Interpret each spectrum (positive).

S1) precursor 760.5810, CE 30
86.0967 / 8 [C5H12N+]; 124.9995 / 4; 184.0726 / 100 [C5H15NO4P+]; 185.0761 / 4; 760.5807 / 4 [C42H83NO8P+ precursor]
Best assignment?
Level 3: PC 34:1 | C42H82NO8P | [M+H]+. Eluted at 760 s.

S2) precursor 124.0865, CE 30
77.9907 / 1; 83.0606 / 5 [C4H7N2+ (C2H3N lost)]; 102.0577 / 1; 124.0867 / 100 [C6H10N3+ precursor]
Which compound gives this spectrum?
The ion is C6H10N3+. Eluted at 762 s.

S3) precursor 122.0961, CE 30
79.0546 / 1 [C6H7+ (C2H5N lost)]; 81.0702 / 1 [C6H9+ (C2H3N lost)]; 107.0729 / 1 [C7H9N+•]; 122.0962 / 100 [C8H12N+ precursor]
Which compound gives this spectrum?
The ion is C8H12N+. Eluted at 761 s.

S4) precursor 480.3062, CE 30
62.0606 / 12 [C2H8NO+]; 69.0704 / 7 [C5H9+]; 81.0702 / 6 [C6H9+]; 83.0858 / 7 [C6H11+]; 95.0857 / 7 [C7H11+]
97.1013 / 6 [C7H13+]; 109.1011 / 5 [C8H13+]; 308.2931 / 7; 339.2879 / 100 [C21H39O3+ (C2H8NO4P lost)]; 340.2913 / 17
Identity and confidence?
Fragments are those of a lysophosphatidylethanolamine. Mass fits LPE 18:1, C23H46NO7P, as [M+H]+. Double-bond position and branching are not determined. Eluted at 762 s.

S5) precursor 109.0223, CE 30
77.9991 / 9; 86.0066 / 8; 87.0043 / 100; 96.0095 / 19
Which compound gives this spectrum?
No annotation. Eluted at 764 s.

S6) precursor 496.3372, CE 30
86.0967 / 7 [C5H12N+]; 104.1070 / 2; 124.9995 / 3; 184.0726 / 100 [C5H15NO4P+]; 185.0762 / 4
496.3381 / 4 [C24H51NO7P+ precursor]
What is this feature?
LPC 16:0, C24H50NO7P, [M+H]+; lysophosphatidylcholine by its class-specific fragments. Branching and the place of the chain on the backbone are not determined. Eluted at 759 s.

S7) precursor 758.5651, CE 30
86.0967 / 9 [C5H12N+]; 124.9995 / 4; 184.0726 / 100 [C5H15NO4P+]; 185.0761 / 3; 758.5650 / 4 [C42H81NO8P+ precursor]
Which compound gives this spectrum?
Level 3: PC 34:2 | C42H80NO8P | [M+H]+. Eluted at 762 s.

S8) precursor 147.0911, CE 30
79.0547 / 1 [C6H7+ (C3H4N2 lost)]; 106.0650 / 1 [C7H8N+ (C2H3N lost)]; 132.0679 / 1 [C8H8N2+•]; 147.0912 / 100 [C9H11N2+ precursor]
Which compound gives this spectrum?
The ion is C9H11N2+. Eluted at 763 s.

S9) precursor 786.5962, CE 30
86.0967 / 9 [C5H12N+]; 124.9995 / 4; 184.0726 / 100 [C5H15NO4P+]; 185.0761 / 4; 786.5991 / 4 [C44H85NO8P+ precursor]
Best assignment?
Level 3: PC 36:2 | C44H84NO8P | [M+H]+. Eluted at 761 s.

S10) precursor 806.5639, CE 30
59.0498 / 3; 86.0967 / 19 [C5H12N+]; 124.9995 / 5 [C2H6O4P+]; 146.9812 / 24; 184.0726 / 100 [C5H15NO4P+]
185.0762 / 3; 623.4972 / 10; 624.5000 / 3; 747.4881 / 9; 806.5616 / 15 [C46H81NO8P+ precursor]
Which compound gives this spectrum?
[M+H]+ of PC 38:6, C46H80NO8P. Eluted at 759 s.

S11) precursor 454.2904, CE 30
57.0705 / 8 [C4H9+]; 62.0606 / 22 [C2H8NO+]; 71.0861 / 7 [C5H11+]; 85.1015 / 5 [C6H13+]; 95.0857 / 4 [C7H11+]
155.0097 / 6 [C3H8O5P+]; 282.2775 / 9; 313.2722 / 100; 314.2753 / 14; 393.2376 / 5
Identity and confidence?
LPE 16:0, C21H44NO7P, [M+H]+; lysophosphatidylethanolamine by its class-specific fragments. Eluted at 759 s.

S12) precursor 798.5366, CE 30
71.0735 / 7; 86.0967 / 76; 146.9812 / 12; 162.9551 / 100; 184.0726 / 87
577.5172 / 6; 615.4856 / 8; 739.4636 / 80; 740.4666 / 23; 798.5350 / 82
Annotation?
Not annotated. Eluted at 764 s.

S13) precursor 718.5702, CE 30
86.0967 / 8 [C5H12N+]; 124.9995 / 3; 184.0726 / 100 [C5H15NO4P+]; 185.0761 / 3; 577.5162 / 9
578.5197 / 2; 718.5703 / 4 [C40H81NO7P+ precursor]
Which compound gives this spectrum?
Level 3: PC O-32:1 | C40H80NO7P | [M+H]+. Eluted at 762 s.

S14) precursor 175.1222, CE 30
146.0831 / 3 [C9H10N2+•]; 151.9369 / 2; 175.1223 / 100 [C11H15N2+ precursor]
Identity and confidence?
The ion is C11H15N2+. Eluted at 760 s.

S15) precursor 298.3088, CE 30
57.0705 / 4 [C4H9+]; 60.0813 / 1 [C3H10N+]; 62.0606 / 5 [C2H8NO+]; 69.0703 / 1 [C5H9+]; 71.0860 / 3 [C5H11+]
83.0858 / 1 [C6H11+]; 85.1015 / 2 [C6H13+]; 130.1221 / 1 [C7H16NO+ (C12H24 lost)]; 256.2624 / 2 [C16H34NO+ (C3H6 lost)]; 298.3090 / 100 [C19H40NO+ precursor]
Best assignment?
The ion is C19H40NO+. Class: Organonitrogen compounds. Eluted at 760 s.
Chance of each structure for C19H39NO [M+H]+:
- 2-(heptadec-1-enylamino)ethanol, CCCCCCCCCCCCCCCC=CNCCO: 7%
- 2-(heptadec-1-en-2-ylamino)ethanol, C=C(CCCCCCCCCCCCCCC)NCCO: 3%
- something else: 90%

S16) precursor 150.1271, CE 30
87.0042 / 1; 121.0880 / 1 [C8H11N+•]; 135.1037 / 1 [C9H13N+•]; 150.1272 / 100 [C10H16N+ precursor]
Which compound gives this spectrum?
The ion is C10H16N+. Eluted at 760 s.

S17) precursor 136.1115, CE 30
67.0548 / 1 [C5H7+ (C4H7N lost)]; 94.0655 / 1 [C6H8N+ (C3H6 lost)]; 120.0808 / 1 [C8H10N+ (CH4 lost)]; 121.0884 / 3 [C8H11N+•]; 136.1117 / 100 [C9H14N+ precursor]
Which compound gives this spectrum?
The ion is C9H14N+. Eluted at 763 s.

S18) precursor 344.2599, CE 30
69.0704 / 9 [C5H9+]; 76.0220 / 8 [C2H6NS+]; 81.0703 / 11 [C6H9+]; 83.0858 / 11 [C6H11+]; 87.0266 / 9 [C4H7S+]
95.0857 / 13 [C7H11+]; 240.2675 / 28 [C16H34N+ (C3H4O2S lost)]; 298.2549 / 17; 327.2336 / 11; 344.2601 / 100 [C19H38NO2S+ precursor]
What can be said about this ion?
C19H38NO2S+; most likely C19H37NO2S as [M+H]+. No structure assigned. Class: Carboxylic acids and derivatives. Eluted at 761 s.
Chance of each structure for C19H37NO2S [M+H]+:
- CCCCCCCCCCCCCCCC1NC(C(=O)O)CS1 (in silico): 21%
- something else: 79%

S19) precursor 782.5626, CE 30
86.0967 / 39 [C5H12N+]; 95.0857 / 7 [C7H11+]; 146.9812 / 100 [C2H5NaO4P+]; 184.0726 / 20; 577.5160 / 16 [C35H70NaO4+]
599.4979 / 33; 600.5016 / 9; 723.4893 / 33; 724.4930 / 11; 782.5626 / 50 [C42H82NNaO8P+ precursor]
Best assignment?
[M+Na]+ of PC 34:1, C42H82NO8P. Eluted at 762 s.

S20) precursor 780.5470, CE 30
86.0967 / 49 [C5H12N+]; 95.0857 / 8 [C7H11+]; 146.9812 / 100 [C2H5NaO4P+]; 184.0727 / 71; 575.5006 / 13 [C35H68NaO4+]
597.4823 / 39; 598.4856 / 10; 721.4741 / 36; 722.4768 / 9; 780.5476 / 53 [C42H80NNaO8P+ precursor]
Identity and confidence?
C42H80NNaO8P+; most likely C42H80NO8P as [M+Na]+. No structure assigned. Class: Glycerophospholipids. Eluted at 763 s.

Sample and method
Sample origin: Homo sapiens
Sample metadata: strain: RKO; time: 72 h pyruvate deprivation; material: colorectal cancer cells; treatment: nicotinamide 10 mM for 6 h, then pyruvate deprivation; method: positive mode, HSS T3 reversed phase; genotype: wild-type
Dataset: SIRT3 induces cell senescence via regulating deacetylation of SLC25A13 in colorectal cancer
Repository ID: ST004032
